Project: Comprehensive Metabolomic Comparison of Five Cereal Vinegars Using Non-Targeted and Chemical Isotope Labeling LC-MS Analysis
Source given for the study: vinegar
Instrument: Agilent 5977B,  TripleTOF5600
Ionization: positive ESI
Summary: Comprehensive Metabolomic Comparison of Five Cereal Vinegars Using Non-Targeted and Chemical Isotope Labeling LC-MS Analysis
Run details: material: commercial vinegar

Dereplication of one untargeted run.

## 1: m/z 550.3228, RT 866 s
mz:70.0667 ab:0.102 / mz:86.0978 ab:0.624 / mz:116.0711 ab:0.126 "C5H10NO2+" / mz:181.0966 ab:0.300 "C9H13N2O2+" / mz:199.1778 ab:0.144 / mz:209.0917 ab:0.280 "C10H13N2O3+" / mz:227.1734 ab:0.064 / mz:229.1539 ab:0.151 / mz:294.1808 ab:0.624 "C15H24N3O3+" / mz:322.1756 ab:0.400 "C16H24N3O4+" / mz:390.2384 ab:0.042 "C21H32N3O4+" / mz:407.2655 ab:1.000 "C21H35N4O4+" / mz:435.2598 ab:0.920 "C22H35N4O5+" / mz:550.3220 ab:0.340 "C27H44N5O7+ precursor"
Identity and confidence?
C27H44N5O7+; most likely C27H43N5O7 as [M+H]+. No structure assigned. Class: Polypeptides.
Candidates for C27H43N5O7 [M+H]+, with the chance of each: CCC(C)C(NC(=O)C1CCCN1C(=O)C1CCC(=O)N1)C(=O)NC(C(=O)N1CCCC1C(=O)O)C(C)CC (in silico) 0.11; none of these 0.89

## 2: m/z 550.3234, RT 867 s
mz:70.0669 ab:0.083 / mz:86.0978 ab:0.499 / mz:116.0715 ab:0.106 "C5H10NO2+" / mz:181.0955 ab:0.213 / mz:199.1812 ab:0.120 "C11H23N2O+" / mz:209.0929 ab:0.239 "C10H13N2O3+" / mz:227.1739 ab:0.055 / mz:229.1562 ab:0.110 "C11H21N2O3+" / mz:294.1829 ab:0.556 "C15H24N3O3+" / mz:322.1754 ab:0.357 "C16H24N3O4+" / mz:342.2389 ab:0.036 / mz:390.2474 ab:0.032 / mz:407.2667 ab:1.000 "C21H35N4O4+" / mz:435.2608 ab:0.852 "C22H35N4O5+" / mz:550.3231 ab:0.377 "C27H44N5O7+ precursor"
What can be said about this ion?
C27H44N5O7+; most likely C27H43N5O7 as [M+H]+. No structure assigned. Class: Polypeptides.
Candidates for C27H43N5O7 [M+H]+, with the chance of each: CCC(C)C(NC(=O)C1CCCN1C(=O)C1CCC(=O)N1)C(=O)NC(C(=O)N1CCCC1C(=O)O)C(C)CC (in silico) 0.11; none of these 0.89

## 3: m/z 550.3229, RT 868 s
mz:70.0676 ab:0.074 / mz:86.0974 ab:0.494 "C5H12N+" / mz:116.0710 ab:0.122 "C5H10NO2+" / mz:181.0971 ab:0.197 "C9H13N2O2+" / mz:199.1796 ab:0.128 / mz:209.0892 ab:0.218 "C5H13N4O5+" / mz:227.1760 ab:0.058 "C12H23N2O2+" / mz:229.1554 ab:0.127 "C11H21N2O3+" / mz:294.1788 ab:0.475 "C10H24N5O5+" / mz:322.1738 ab:0.378 "C11H24N5O6+" / mz:390.2385 ab:0.062 "C21H32N3O4+" / mz:407.2671 ab:1.000 "C21H35N4O4+" / mz:435.2598 ab:0.900 "C22H35N4O5+" / mz:550.3180 ab:0.363 "C27H44N5O7+ precursor"
Which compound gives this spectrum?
C27H44N5O7+; most likely C27H43N5O7 as [M+H]+. No structure assigned.
Candidates for C27H43N5O7 [M+H]+, with the chance of each: CCC(C)C(NC(=O)C1CCCN1C(=O)C1CCC(=O)N1)C(=O)NC(C(=O)N1CCCC1C(=O)O)C(C)CC (in silico) 0.11; none of these 0.89

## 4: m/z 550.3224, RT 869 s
mz:70.0687 ab:0.107 / mz:86.0971 ab:0.514 "C5H12N+" / mz:116.0713 ab:0.098 "C5H10NO2+" / mz:181.0980 ab:0.218 "C9H13N2O2+" / mz:199.1794 ab:0.088 / mz:209.0876 ab:0.230 "C5H13N4O5+" / mz:227.1742 ab:0.037 / mz:229.1533 ab:0.146 / mz:294.1807 ab:0.527 "C15H24N3O3+" / mz:322.1773 ab:0.287 "C16H24N3O4+" / mz:390.2360 ab:0.062 "C16H32N5O6+" / mz:407.2628 ab:0.994 / mz:435.2620 ab:1.000 "C22H35N4O5+" / mz:550.3185 ab:0.332 "C27H44N5O7+ precursor"
What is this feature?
C27H44N5O7+; most likely C27H43N5O7 as [M+H]+. No structure assigned. Class: Polypeptides.
Candidates for C27H43N5O7 [M+H]+, with the chance of each: CCC(C)C(NC(=O)C1CCCN1C(=O)C1CCC(=O)N1)C(=O)NC(C(=O)N1CCCC1C(=O)O)C(C)CC (in silico) 0.11; none of these 0.89

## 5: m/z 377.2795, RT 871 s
mz:72.0844 ab:0.103 / mz:77.0373 ab:0.056 / mz:81.0728 ab:0.052 / mz:91.0547 ab:0.079 "C7H7+" / mz:93.0691 ab:0.135 "C7H9+" / mz:121.1001 ab:0.077 / mz:129.0679 ab:0.073 / mz:143.0858 ab:0.103 "C11H11+" / mz:145.0659 ab:0.154 "C10H9O+" / mz:147.0831 ab:0.112 / mz:151.0753 ab:0.063 "C9H11O2+" / mz:155.0844 ab:0.095 / mz:157.0997 ab:0.080 / mz:159.0821 ab:0.093 / mz:164.0713 ab:0.151 "C9H10NO2+" / mz:164.1079 ab:0.086 "C10H14NO+" / mz:167.0871 ab:0.074 / mz:173.0934 ab:0.118 "C7H13N2O3+" / mz:175.0764 ab:0.101 "C11H11O2+" / mz:180.0982 ab:0.060 / mz:184.1242 ab:0.065 "C14H16+•" / mz:187.1161 ab:0.087 / mz:189.0943 ab:0.083 / mz:201.0895 ab:0.063 / mz:206.1177 ab:0.115 "C12H16NO2+" / mz:225.1616 ab:0.144 "C12H21N2O2+" / mz:229.1563 ab:0.077 "C11H21N2O3+" / mz:243.1745 ab:0.115 "C17H23O+" / mz:253.1526 ab:0.122 / mz:271.1635 ab:0.189 / mz:300.1946 ab:0.066 "C19H26NO2+" / mz:342.2292 ab:0.071 / mz:342.2427 ab:0.312 "C22H32NO2+" / mz:359.2703 ab:0.326 "C22H35N2O2+" / mz:360.2557 ab:0.320 "C22H34NO3+" / mz:377.2779 ab:1.000 "C22H37N2O3+ precursor"
Which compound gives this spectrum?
C22H37N2O3+; most likely C22H36N2O3 as [M+H]+. No structure assigned.

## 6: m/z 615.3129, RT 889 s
mz:70.0664 ab:0.104 / mz:84.0457 ab:0.030 / mz:197.1291 ab:0.040 / mz:225.1212 ab:0.031 / mz:240.0952 ab:0.042 "C5H14N5O6+" / mz:263.1383 ab:1.000 / mz:353.1792 ab:0.112 "C11H25N6O7+" / mz:376.2185 ab:0.053 "C15H30N5O6+" / mz:615.3070 ab:0.274
What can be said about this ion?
C30H43N6O8+; most likely C30H42N6O8 as [M+H]+. No structure assigned.

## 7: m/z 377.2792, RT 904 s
mz:72.0817 ab:0.127 "C4H10N+" / mz:79.0554 ab:0.071 "C6H7+" / mz:93.0704 ab:0.070 "C7H9+" / mz:128.0594 ab:0.088 / mz:131.0811 ab:0.104 "C5H11N2O2+" / mz:135.0774 ab:0.071 "C4H11N2O3+" / mz:141.0721 ab:0.122 / mz:143.0849 ab:0.090 "C11H11+" / mz:145.0653 ab:0.074 "C10H9O+" / mz:147.0782 ab:0.130 / mz:149.0956 ab:0.108 "C10H13O+" / mz:151.0770 ab:0.092 / mz:154.0769 ab:0.082 "C12H10+•" / mz:155.0865 ab:0.102 "C12H11+" / mz:159.0825 ab:0.120 / mz:163.0688 ab:0.076 / mz:169.0976 ab:0.080 "C8H13N2O2+" / mz:173.0936 ab:0.171 / mz:175.0730 ab:0.145 / mz:176.0690 ab:0.106 / mz:183.1137 ab:0.130 "C9H15N2O2+" / mz:187.1110 ab:0.127 "C13H15O+" / mz:197.0891 ab:0.102 / mz:201.0889 ab:0.103 / mz:204.1015 ab:0.085 "C12H14NO2+" / mz:215.1074 ab:0.107 / mz:225.1598 ab:0.130 "C12H21N2O2+" / mz:243.1538 ab:0.071 / mz:243.1701 ab:0.192 "C12H23N2O3+" / mz:253.1561 ab:0.171 "C13H21N2O3+" / mz:271.1735 ab:0.120 / mz:306.2078 ab:0.084 "C18H28NO3+" / mz:342.2418 ab:0.386 "C22H32NO2+" / mz:359.2678 ab:0.605 "C22H35N2O2+" / mz:360.2522 ab:0.275 "C22H34NO3+" / mz:377.2786 ab:1.000 "C22H37N2O3+ precursor"
Annotation?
Ion formula C22H37N2O3+; adduct and structure open.

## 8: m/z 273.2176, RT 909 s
mz:67.0576 ab:0.031 / mz:69.0725 ab:0.169 / mz:86.0975 ab:1.000 "C5H12N+" / mz:160.1332 ab:0.513 "C8H18NO2+" / mz:199.1835 ab:0.035
Identity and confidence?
C14H29N2O3+; most likely C14H28N2O3 as [M+H]+. No structure assigned. Class: Carboxylic acids and derivatives.

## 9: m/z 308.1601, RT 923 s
mz:69.0367 ab:0.061 / mz:70.0648 ab:0.046 "C4H8N+" / mz:82.0628 ab:0.034 / mz:82.9929 ab:0.051 / mz:108.0669 ab:0.038 / mz:122.0830 ab:0.061 / mz:136.0662 ab:0.043 / mz:137.0566 ab:0.065 "C3H9N2O4+" / mz:137.1013 ab:0.065 / mz:138.0919 ab:0.087 "C8H12NO+" / mz:148.0688 ab:0.045 / mz:149.0725 ab:0.203 / mz:165.1024 ab:0.521 "C9H13N2O+" / mz:193.0959 ab:0.934 / mz:262.1553 ab:1.000 "C14H20N3O2+" / mz:290.1496 ab:0.299 "C15H20N3O3+"
Best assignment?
C15H22N3O4+; most likely C15H21N3O4 as [M+H]+. No structure assigned. Class: Carboxylic acids and derivatives.

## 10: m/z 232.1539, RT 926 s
mz:55.0581 ab:0.231 / mz:57.0598 ab:0.072 / mz:69.0694 ab:0.080 "C5H9+" / mz:72.0814 ab:1.000 "C4H10N+" / mz:84.9527 ab:0.047 / mz:91.0556 ab:0.073 / mz:186.1488 ab:0.322 "C10H20NO2+"
Best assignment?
Ion formula C11H22NO4+; adduct and structure open.

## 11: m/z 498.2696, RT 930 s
mz:70.0676 ab:0.056 / mz:86.0954 ab:0.108 / mz:116.0674 ab:0.117 / mz:129.0671 ab:0.034 / mz:130.0648 ab:0.169 "C9H8N+" / mz:141.0688 ab:0.043 / mz:156.0800 ab:0.237 "C11H10N+" / mz:158.0968 ab:0.438 "C11H12N+" / mz:159.0869 ab:0.038 / mz:167.0675 ab:0.046 "C4H11N2O5+" / mz:168.0789 ab:0.215 "C9H12O3+•" / mz:184.0780 ab:0.059 / mz:185.1053 ab:0.336 / mz:196.0760 ab:0.144 "C13H10NO+" / mz:224.1501 ab:0.042 / mz:225.1021 ab:0.054 "C14H13N2O+" / mz:229.1608 ab:0.045 / mz:242.1334 ab:0.077 / mz:253.0983 ab:0.060 "C15H13N2O2+" / mz:259.2026 ab:0.081 "C13H27N2O3+" / mz:270.1215 ab:1.000 / mz:324.1638 ab:0.072 / mz:338.1761 ab:0.066 "C21H24NO3+" / mz:355.2133 ab:0.224 "C20H27N4O2+" / mz:366.1788 ab:0.038 / mz:383.2081 ab:0.932 "C21H27N4O3+"
What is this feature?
C26H36N5O5+; most likely C26H35N5O5 as [M+H]+. No structure assigned. Class: Polypeptides.

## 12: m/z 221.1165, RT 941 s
mz:55.0567 ab:0.257 / mz:56.9657 ab:0.037 / mz:65.0393 ab:0.180 "C5H5+" / mz:73.0680 ab:0.487 / mz:77.0393 ab:0.478 "C6H5+" / mz:79.0554 ab:0.176 "C6H7+" / mz:91.0574 ab:0.473 / mz:103.0537 ab:1.000 "C8H7+" / mz:119.0850 ab:0.270 "C9H11+" / mz:121.0651 ab:0.218 "C8H9O+"
Best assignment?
Ion formula C13H17O3+; adduct and structure open.

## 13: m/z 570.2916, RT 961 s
mz:86.0995 ab:0.131 / mz:116.0710 ab:0.117 "C5H10NO2+" / mz:130.0662 ab:0.034 / mz:144.0769 ab:0.046 "C5H10N3O2+" / mz:156.0809 ab:0.238 "C11H10N+" / mz:158.0980 ab:0.306 / mz:159.0909 ab:0.063 "C10H11N2+" / mz:167.0716 ab:0.034 / mz:168.0728 ab:0.057 / mz:168.0850 ab:0.095 / mz:184.0629 ab:0.032 / mz:185.1063 ab:0.374 / mz:196.0717 ab:0.144 "C8H10N3O3+" / mz:213.0807 ab:0.069 / mz:213.0955 ab:0.064 / mz:213.1086 ab:0.043 "C6H17N2O6+" / mz:229.1567 ab:0.227 "C11H21N2O3+" / mz:243.1323 ab:0.037 / mz:297.1080 ab:0.051 "C13H17N2O6+" / mz:298.1461 ab:0.061 "C18H20NO3+" / mz:314.1482 ab:0.275 / mz:325.1274 ab:0.053 / mz:342.1421 ab:1.000 "C13H20N5O6+" / mz:396.1794 ab:0.070 / mz:410.2077 ab:0.107 "C23H28N3O4+" / mz:437.2199 ab:0.037 / mz:455.1910 ab:0.082 "C23H27N4O6+" / mz:455.2265 ab:0.768 / mz:570.2925 ab:0.972 "C29H40N5O7+ precursor"
Annotation?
C29H40N5O7+; most likely C29H39N5O7 as [M+H]+. No structure assigned.

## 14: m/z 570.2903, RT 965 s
mz:70.0668 ab:0.033 / mz:86.0966 ab:0.063 "C5H12N+" / mz:116.0697 ab:0.088 / mz:130.0691 ab:0.041 / mz:156.0812 ab:0.194 "C11H10N+" / mz:158.0945 ab:0.323 / mz:168.0786 ab:0.150 "C9H12O3+•" / mz:185.1045 ab:0.292 "C7H13N4O2+" / mz:196.0797 ab:0.104 / mz:213.0983 ab:0.169 / mz:215.1353 ab:0.053 / mz:229.1546 ab:0.168 "C11H21N2O3+" / mz:298.1295 ab:0.041 / mz:314.1474 ab:0.251 "C12H20N5O5+" / mz:325.1123 ab:0.050 / mz:342.1418 ab:1.000 "C13H20N5O6+" / mz:410.2029 ab:0.040 "C18H28N5O6+" / mz:455.2260 ab:0.899 / mz:570.2935 ab:0.858 "C29H40N5O7+ precursor"
Annotation?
C29H40N5O7+; most likely C29H39N5O7 as [M+H]+. No structure assigned.

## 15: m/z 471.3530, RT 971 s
mz:69.0759 ab:0.067 / mz:86.0966 ab:0.765 "C5H12N+" / mz:199.1819 ab:0.846 "C11H23N2O+" / mz:214.0651 ab:0.059 / mz:227.1683 ab:0.091 / mz:227.1807 ab:0.463 "C17H23+" / mz:245.1869 ab:1.000 "C12H25N2O3+" / mz:340.2432 ab:0.099 / mz:340.2590 ab:0.222 "C18H34N3O3+" / mz:417.2802 ab:0.082
Best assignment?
C24H47N4O5+; most likely C24H46N4O5 as [M+H]+. No structure assigned.

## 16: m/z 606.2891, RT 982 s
mz:231.0587 ab:0.022 / mz:350.1354 ab:0.027 / mz:350.2014 ab:0.027 "C11H29N5NaO6+" / mz:362.1713 ab:0.055 / mz:378.1500 ab:0.019 / mz:396.1526 ab:0.140 / mz:486.2149 ab:0.021 / mz:493.2050 ab:0.572 "C24H30N4NaO6+" / mz:578.3246 ab:0.035 / mz:588.3044 ab:0.035 / mz:606.2890 ab:1.000 "C30H41N5NaO7+ precursor"
Best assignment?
C30H41N5NaO7+; most likely C30H41N5O7 as [M+Na]+. No structure assigned.

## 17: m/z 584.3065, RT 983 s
mz:70.0660 ab:0.306 "C4H8N+" / mz:120.0767 ab:0.129 "C3H10N3O2+" / mz:181.0938 ab:0.037 / mz:183.1481 ab:0.244 / mz:187.1062 ab:0.076 / mz:211.1430 ab:0.060 / mz:217.1318 ab:0.061 / mz:227.1039 ab:0.042 "C10H15N2O4+" / mz:229.1532 ab:1.000 / mz:245.1135 ab:0.065 "C10H17N2O5+" / mz:263.1380 ab:0.382 / mz:330.2033 ab:0.189 "C15H28N3O5+" / mz:360.1848 ab:0.248 / mz:360.1973 ab:0.563 "C24H26NO2+" / mz:376.2048 ab:0.309 / mz:376.2238 ab:0.242 "C20H30N3O4+" / mz:398.2532 ab:0.083 / mz:566.2713 ab:0.264 "C30H38N4O7+•" / mz:584.3129 ab:0.301 "C30H42N5O7+ precursor"
Identity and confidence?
C30H42N5O7+; most likely C30H41N5O7 as [M+H]+. No structure assigned. This ion alone may not settle the call.

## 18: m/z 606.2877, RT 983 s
mz:203.0743 ab:0.008 / mz:221.1293 ab:0.016 / mz:277.1290 ab:0.036 / mz:362.1841 ab:0.031 / mz:378.1320 ab:0.031 / mz:378.1444 ab:0.021 / mz:382.1728 ab:0.052 / mz:396.1350 ab:0.021 / mz:396.1504 ab:0.085 / mz:459.2188 ab:0.115 / mz:459.2430 ab:0.023 "C27H31N4O3+" / mz:493.1850 ab:0.071 / mz:493.2055 ab:0.214 "C24H30N4NaO6+" / mz:606.2877 ab:1.000 "C30H41N5NaO7+ precursor"
Which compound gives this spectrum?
C30H41N5NaO7+; most likely C30H41N5O7 as [M+Na]+. No structure assigned.
